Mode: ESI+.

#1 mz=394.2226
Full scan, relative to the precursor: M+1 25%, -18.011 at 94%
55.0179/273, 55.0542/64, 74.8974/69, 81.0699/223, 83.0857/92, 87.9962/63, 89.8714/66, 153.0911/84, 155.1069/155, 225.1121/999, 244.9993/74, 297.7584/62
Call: Best ion formula, uncertain: C21H32NO6+. Estimated probability 0.68. Observed at 2.8 min. Energy setting: 23.
Peak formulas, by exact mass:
  55.0179: C3H3O+
  55.0542: C4H7+
  81.0699: C6H9+
  83.0857: C6H11+
  153.0911: C9H13O2+
  155.1069: C9H15O2+
  225.1121: C12H17O4+

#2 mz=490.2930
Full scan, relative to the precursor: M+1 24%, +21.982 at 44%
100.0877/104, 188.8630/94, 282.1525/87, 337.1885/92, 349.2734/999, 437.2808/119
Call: [M+H]+ of LPE 19:3, C24H44NO7P (rule-based lipid annotation). Double-bond position and branching are not determined. Observed at 4.3 min. Energy setting: 23.
Peak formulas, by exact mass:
  349.2734: C22H37O3+

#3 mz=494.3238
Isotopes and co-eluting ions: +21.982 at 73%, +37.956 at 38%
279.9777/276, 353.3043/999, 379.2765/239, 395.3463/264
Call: Composition C24H49NO7P+; not identified further. Likely class: Glycerophospholipids. Estimated probability 0.98. Observed at 5.0 min. Energy setting: 23.
Peak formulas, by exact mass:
  353.3043: C22H41O3+

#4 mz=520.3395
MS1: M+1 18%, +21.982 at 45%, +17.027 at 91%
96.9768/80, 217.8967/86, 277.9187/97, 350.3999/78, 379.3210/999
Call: Lipid: LPE 21:2 (C26H50NO7P, [M+H]+). Observed at 5.1 min. Energy setting: 23.
Peak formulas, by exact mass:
  379.3210: C24H43O3+

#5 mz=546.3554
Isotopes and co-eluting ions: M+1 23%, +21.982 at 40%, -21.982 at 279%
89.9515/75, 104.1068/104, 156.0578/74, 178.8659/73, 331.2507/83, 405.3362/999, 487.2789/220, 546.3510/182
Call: Lipid: LPE 23:3 (C28H52NO7P, [M+H]+). Observed at 5.2 min. Energy setting: 23.
Peak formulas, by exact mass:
  405.3362: C26H45O3+
  546.3510: C28H53NO7P+ precursor

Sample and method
Source: Homo sapiens
Instrument: Thermo Orbitrap Exploris 240
Strain: HFF-hTERT fibroblasts
Material: cultured fibroblast cells
Time: 72 hours post infection
Treatment: mock infection
Sample: infection status: Uninfected
Dataset: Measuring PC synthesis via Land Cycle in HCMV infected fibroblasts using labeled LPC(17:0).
